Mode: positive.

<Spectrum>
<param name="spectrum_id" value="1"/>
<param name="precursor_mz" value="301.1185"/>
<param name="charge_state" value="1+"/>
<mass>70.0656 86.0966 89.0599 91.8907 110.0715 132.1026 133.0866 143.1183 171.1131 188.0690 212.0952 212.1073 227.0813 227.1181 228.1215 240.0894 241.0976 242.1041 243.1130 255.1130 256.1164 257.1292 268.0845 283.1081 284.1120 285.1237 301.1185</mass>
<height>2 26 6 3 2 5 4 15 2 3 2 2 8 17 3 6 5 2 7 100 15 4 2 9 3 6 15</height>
<annotation>"" "" "" "" "" "" "" "" "" "" "" "" "C13H11N2O2+ (C3H6O2 lost)" "C14H15N2O+ (C2H2O3 lost)" "" "" "C14H13N2O2+ (C2H4O2 lost)" "" "C14H15N2O2+ (C2H2O2 lost)" "C15H15N2O2+ (CH2O2 lost)" "" "" "" "C16H15N2O3+ (H2O lost)" "" "" "C16H17N2O4+ precursor"</annotation>
</Spectrum>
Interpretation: C16H17N2O4+; most likely C16H16N2O4 as [M+H]+. No structure assigned. Estimated probability 0.90. Retention 2.6 min.

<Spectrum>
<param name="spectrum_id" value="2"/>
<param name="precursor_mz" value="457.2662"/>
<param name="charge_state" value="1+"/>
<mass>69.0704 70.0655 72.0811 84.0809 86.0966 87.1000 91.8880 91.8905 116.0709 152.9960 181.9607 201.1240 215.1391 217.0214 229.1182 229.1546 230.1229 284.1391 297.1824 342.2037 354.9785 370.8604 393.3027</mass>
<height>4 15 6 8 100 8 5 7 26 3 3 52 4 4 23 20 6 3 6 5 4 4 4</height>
<annotation>"C5H9+" "C4H8N+" "C4H10N+" "C5H10N+" "C5H12N+" "" "" "" "C5H10NO2+" "" "" "C9H17N2O3+" "" "" "C10H17N2O4+" "C11H21N2O3+" "" "" "C15H25N2O4+" "C16H28N3O5+" "" "" ""</annotation>
</Spectrum>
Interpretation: C21H37N4O7+; most likely C21H36N4O7 as [M+H]+. No structure assigned. Estimated probability 0.98. Retention 2.8 min.

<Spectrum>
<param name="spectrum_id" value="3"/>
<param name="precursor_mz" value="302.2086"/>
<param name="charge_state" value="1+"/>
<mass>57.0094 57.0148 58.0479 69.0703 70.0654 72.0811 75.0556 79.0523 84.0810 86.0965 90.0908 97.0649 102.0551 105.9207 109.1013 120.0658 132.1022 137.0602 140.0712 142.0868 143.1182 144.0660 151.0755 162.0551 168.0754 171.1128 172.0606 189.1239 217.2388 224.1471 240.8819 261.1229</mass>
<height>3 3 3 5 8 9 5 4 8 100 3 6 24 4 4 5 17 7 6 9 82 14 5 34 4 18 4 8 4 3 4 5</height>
<annotation>"" "" "" "C5H9+" "C4H8N+" "C4H10N+" "C2H7N2O+" "" "C5H10N+" "C5H12N+" "" "C6H9O+" "C4H8NO2+" "" "C8H13+" "C4H10NO3+" "C6H14NO2+" "C8H9O2+" "C7H10NO2+" "C7H12NO2+" "C7H15N2O+" "C6H10NO3+" "C9H11O2+" "C9H8NO2+" "" "C8H15N2O2+" "C7H10NO4+" "C8H17N2O3+" "" "" "" ""</annotation>
</Spectrum>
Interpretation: C14H28N3O4+; most likely C14H27N3O4 as [M+H]+. No structure assigned. Estimated probability 0.94. Retention 2.6 min.
Structure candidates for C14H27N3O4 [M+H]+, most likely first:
- 0.18 Gly-Ile-Ile, CCC(C)C(NC(=O)C(NC(=O)CN)C(C)CC)C(=O)O
- 0.04 Gly-Leu-Ile, CCC(C)C(NC(=O)C(CC(C)C)NC(=O)CN)C(=O)O
- 0.78 not listed

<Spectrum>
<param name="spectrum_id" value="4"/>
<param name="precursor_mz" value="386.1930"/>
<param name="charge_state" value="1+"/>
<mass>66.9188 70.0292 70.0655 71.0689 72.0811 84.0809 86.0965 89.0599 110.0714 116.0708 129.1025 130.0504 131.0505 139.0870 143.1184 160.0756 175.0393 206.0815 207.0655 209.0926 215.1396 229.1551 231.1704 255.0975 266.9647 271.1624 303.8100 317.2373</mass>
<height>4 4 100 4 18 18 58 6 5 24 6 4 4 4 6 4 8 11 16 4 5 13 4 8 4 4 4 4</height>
<annotation>"" "" "C4H8N+" "" "C4H10N+" "C5H10N+" "C5H12N+" "C4H9O2+" "C5H8N3+" "C5H10NO2+" "C6H13N2O+" "" "" "" "C7H15N2O+" "" "C10H7O3+" "C11H12NO3+" "C11H11O4+" "C10H13N2O3+" "C10H19N2O3+" "C11H21N2O3+" "C11H23N2O3+" "C11H15N2O5+" "" "" "" ""</annotation>
</Spectrum>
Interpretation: Composition C17H28N3O7+; not identified further. This ion alone may not settle the call. Estimated probability 0.90. Retention 2.5 min.

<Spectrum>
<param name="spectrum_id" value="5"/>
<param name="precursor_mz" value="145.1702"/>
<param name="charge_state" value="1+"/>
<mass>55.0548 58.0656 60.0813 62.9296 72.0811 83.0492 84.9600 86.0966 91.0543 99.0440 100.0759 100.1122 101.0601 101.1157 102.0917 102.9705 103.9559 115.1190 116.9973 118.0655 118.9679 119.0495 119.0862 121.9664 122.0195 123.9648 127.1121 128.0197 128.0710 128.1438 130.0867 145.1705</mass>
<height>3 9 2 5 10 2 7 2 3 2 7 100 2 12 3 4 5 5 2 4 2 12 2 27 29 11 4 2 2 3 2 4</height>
<annotation>"" "C3H8N+ (C5H13N lost)" "" "" "C4H10N+ (C4H11N lost)" "" "" "" "" "" "" "C6H14N+ (C2H7N lost)" "" "" "" "" "" "" "" "" "" "" "" "" "" "" "" "" "" "" "" "C8H21N2+ precursor"</annotation>
</Spectrum>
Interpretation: C8H21N2+; most likely C8H20N2 as [M+H]+. No structure assigned. Estimated probability 0.92. Retention 2.8 min.

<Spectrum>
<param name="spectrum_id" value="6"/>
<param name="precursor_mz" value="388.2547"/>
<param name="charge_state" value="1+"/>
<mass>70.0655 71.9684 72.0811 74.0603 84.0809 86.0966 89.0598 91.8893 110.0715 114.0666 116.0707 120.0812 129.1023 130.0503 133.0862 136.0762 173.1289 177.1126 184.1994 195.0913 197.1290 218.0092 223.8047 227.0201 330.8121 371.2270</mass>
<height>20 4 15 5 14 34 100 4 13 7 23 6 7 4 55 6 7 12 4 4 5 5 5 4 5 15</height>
<annotation>"" "" "" "" "" "" "C4H9O2+" "" "" "" "" "" "" "" "C6H13O3+" "" "" "C8H17O4+" "" "" "" "" "" "" "" "C16H35O9+ (NH3 lost)"</annotation>
</Spectrum>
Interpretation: Composition C16H38NO9+; not identified further. Likely class: Organooxygen compounds. Estimated probability 0.99. Retention 2.4 min.

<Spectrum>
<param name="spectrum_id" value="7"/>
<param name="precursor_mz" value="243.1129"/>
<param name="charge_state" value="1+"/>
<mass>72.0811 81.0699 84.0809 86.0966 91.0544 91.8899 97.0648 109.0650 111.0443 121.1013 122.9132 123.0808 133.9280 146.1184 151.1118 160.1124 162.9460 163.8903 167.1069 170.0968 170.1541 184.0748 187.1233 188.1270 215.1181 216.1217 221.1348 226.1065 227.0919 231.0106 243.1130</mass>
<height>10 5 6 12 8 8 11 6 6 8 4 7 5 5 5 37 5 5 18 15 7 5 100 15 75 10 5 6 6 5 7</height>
<annotation>"C4H10N+" "C6H9+" "C5H10N+" "" "C7H7+" "" "C6H9O+" "C7H9O+" "C6H7O2+" "" "" "C8H11O+" "" "" "" "C11H14N+ (C3HNO2 lost)" "" "" "" "C12H12N+ (C2H3NO2 lost)" "" "" "C12H15N2+ (C2O2 lost)" "" "C13H15N2O+ (CO lost)" "" "" "" "" "" "C14H15N2O2+ precursor"</annotation>
</Spectrum>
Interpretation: Composition C14H15N2O2+; not identified further. Estimated probability 0.99. Retention 2.6 min.
Structure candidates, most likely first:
- 0.13 cyclo(6,7-en-Pro-Phe), O=C1NC(Cc2ccccc2)C(=O)N2CCC=C12 as [M+H]+
- 0.03 Penicillatide B, O=C1NC(O)(Cc2ccccc2)C(=O)N2CCCC12 as [M+H-H2O]+
- 0.84 not listed

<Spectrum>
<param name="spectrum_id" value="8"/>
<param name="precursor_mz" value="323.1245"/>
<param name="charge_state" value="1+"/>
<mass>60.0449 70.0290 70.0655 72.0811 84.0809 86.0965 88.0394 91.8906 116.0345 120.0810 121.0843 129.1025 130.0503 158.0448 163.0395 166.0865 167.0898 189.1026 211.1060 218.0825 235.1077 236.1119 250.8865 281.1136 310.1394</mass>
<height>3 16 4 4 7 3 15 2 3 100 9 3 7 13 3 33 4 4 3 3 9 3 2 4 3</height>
<annotation>"" "C3H4NO+" "" "C4H10N+" "C5H10N+" "" "C3H6NO2+" "" "" "C8H10N+" "" "" "C5H8NO3+" "C6H8NO4+" "" "C9H12NO2+" "" "C11H13N2O+" "" "" "C12H15N2O3+ (C3H4O3 lost)" "" "" "" ""</annotation>
</Spectrum>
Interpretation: C15H19N2O6+; most likely C15H18N2O6 as [M+H]+. No structure assigned. Estimated probability 0.99. Retention 2.5 min.
Structure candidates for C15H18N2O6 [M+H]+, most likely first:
- 0.21 CC(=O)NC(CC(=O)O)C(=O)NC(Cc1ccccc1)C(=O)O (in silico)
- 0.79 not listed

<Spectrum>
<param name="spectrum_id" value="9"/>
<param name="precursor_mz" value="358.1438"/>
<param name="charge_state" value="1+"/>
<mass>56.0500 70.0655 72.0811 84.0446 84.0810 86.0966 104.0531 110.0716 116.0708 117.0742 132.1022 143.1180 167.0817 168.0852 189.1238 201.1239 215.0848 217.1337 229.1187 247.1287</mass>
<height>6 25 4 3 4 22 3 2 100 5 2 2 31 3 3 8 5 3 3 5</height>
<annotation>"C3H6N+" "C4H8N+" "" "" "" "C5H12N+" "" "" "C5H10NO2+" "" "" "" "C8H11N2O2+" "" "" "C9H17N2O3+" "C9H15N2O2S+" "" "" "C10H19N2O5+"</annotation>
</Spectrum>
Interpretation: C15H24N3O5S+; most likely C15H23N3O5S as [M+H]+. No structure assigned. Estimated probability 0.92. Retention 2.4 min.
Structure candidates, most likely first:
- 0.20 CSCCC(NC(=O)C1CCC(=O)N1)C(=O)N1CCCC1C(=O)O as [M+H]+ (in silico)
- 0.05 Glu-Met-Pro, CSCCC(NC(=O)C(N)CCC(=O)O)C(=O)N1CCCC1C(=O)O as [M+H-H2O]+
- 0.75 not listed

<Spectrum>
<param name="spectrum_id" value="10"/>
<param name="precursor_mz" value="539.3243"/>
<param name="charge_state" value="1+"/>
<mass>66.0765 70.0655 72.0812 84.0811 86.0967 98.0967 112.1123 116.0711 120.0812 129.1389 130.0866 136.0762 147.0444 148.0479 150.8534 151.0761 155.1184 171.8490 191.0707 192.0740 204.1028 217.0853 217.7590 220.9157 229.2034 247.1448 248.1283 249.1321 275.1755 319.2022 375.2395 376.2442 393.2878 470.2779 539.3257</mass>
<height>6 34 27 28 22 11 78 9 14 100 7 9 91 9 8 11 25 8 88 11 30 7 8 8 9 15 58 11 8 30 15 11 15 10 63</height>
<annotation>"" "C4H8N+" "C4H10N+" "C5H10N+" "C5H12N+" "C6H12N+" "C7H14N+" "C5H10NO2+" "C8H10N+" "C7H17N2+" "C6H12NO2+" "C8H10NO+" "C9H7O2+" "" "" "C9H11O2+" "C8H15N2O+" "" "C11H11O3+" "" "C12H14NO2+" "" "" "" "C11H25N4O+" "C14H19N2O2+" "C14H18NO3+" "" "C16H23N2O2+" "C18H27N2O3+" "C20H31N4O3+" "" "C21H37N4O3+" "" "C30H43N4O5+ precursor"</annotation>
</Spectrum>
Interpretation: C30H43N4O5+; most likely C30H42N4O5 as [M+H]+. No structure assigned. Estimated probability 0.94. Retention 2.7 min.
Structure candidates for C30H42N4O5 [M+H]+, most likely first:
- 0.13 COc1ccc(C=CC(=O)N2CCCCNCCCNC(c3ccc(O)cc3)CC(=O)NCCC2)cc1OC (in silico)
- 0.87 not listed

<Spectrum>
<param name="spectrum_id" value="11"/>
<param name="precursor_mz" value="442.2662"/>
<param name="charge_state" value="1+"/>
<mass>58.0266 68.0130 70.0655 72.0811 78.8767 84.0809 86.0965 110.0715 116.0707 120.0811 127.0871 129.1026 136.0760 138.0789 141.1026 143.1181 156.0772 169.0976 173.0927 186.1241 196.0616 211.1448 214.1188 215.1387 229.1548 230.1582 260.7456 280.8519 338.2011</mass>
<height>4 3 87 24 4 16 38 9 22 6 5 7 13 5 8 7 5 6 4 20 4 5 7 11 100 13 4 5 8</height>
<annotation>"" "" "C4H8N+" "C4H10N+" "" "C5H10N+" "C5H12N+" "C5H8N3+" "C5H10NO2+" "C8H10N+" "C6H11N2O+" "C6H13N2O+" "C8H10NO+" "" "C7H13N2O+" "C7H15N2O+" "C6H10N3O2+" "C8H13N2O2+" "C7H13N2O3+" "C8H16N3O2+" "" "C11H19N2O2+" "C9H16N3O3+" "C10H19N2O3+" "C11H21N2O3+" "" "" "" ""</annotation>
</Spectrum>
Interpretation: C20H36N5O6+; most likely C20H35N5O6 as [M+H]+. No structure assigned. Estimated probability 0.97. Retention 2.4 min.
Structure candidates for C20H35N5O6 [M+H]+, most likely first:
- 0.10 CCC(C)C(NC(=O)C1CCCN1C(=O)C(NC(=O)C(N)CC(N)=O)C(C)C)C(=O)O (in silico)
- 0.05 CC(C)CC(NC(=O)C1CCCN1C(=O)C(NC(=O)C(N)CC(N)=O)C(C)C)C(=O)O (in silico)
- 0.85 not listed

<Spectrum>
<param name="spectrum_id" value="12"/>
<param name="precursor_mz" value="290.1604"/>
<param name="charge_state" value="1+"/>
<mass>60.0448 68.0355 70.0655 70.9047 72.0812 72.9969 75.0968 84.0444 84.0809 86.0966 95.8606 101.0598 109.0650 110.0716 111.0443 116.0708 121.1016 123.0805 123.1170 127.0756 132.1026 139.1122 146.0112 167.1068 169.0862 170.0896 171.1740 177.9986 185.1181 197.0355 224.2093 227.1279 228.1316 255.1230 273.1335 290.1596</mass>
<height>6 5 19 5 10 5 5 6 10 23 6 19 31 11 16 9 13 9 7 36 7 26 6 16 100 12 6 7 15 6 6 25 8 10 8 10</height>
<annotation>"" "" "" "" "" "" "" "" "" "" "" "C5H9O2+" "C7H9O+" "" "C6H7O2+" "" "C9H13+" "C8H11O+" "C9H15+" "C7H11O2+" "" "C9H15O+" "" "C10H15O2+" "C9H13O3+" "" "C11H23O+" "" "C10H17O3+" "" "" "C12H19O4+ (CH5NO2 lost)" "" "C13H19O5+ (H2O + NH3 lost)" "C13H21O6+ (NH3 lost)" "C13H24NO6+ precursor"</annotation>
</Spectrum>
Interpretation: Composition C13H24NO6+; not identified further. Estimated probability 0.99. Retention 2.4 min.

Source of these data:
Sample origin: Mus musculus
Instrument: Q Exactive
Preparation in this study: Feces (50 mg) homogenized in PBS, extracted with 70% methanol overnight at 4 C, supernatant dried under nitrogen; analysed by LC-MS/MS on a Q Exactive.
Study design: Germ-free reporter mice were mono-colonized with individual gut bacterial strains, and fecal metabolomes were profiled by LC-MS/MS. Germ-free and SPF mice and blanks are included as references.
Treatment: mono-colonized with Bacteroides salanitronis
Material: feces
Study: Mono-Colonized GF Reporter Mice
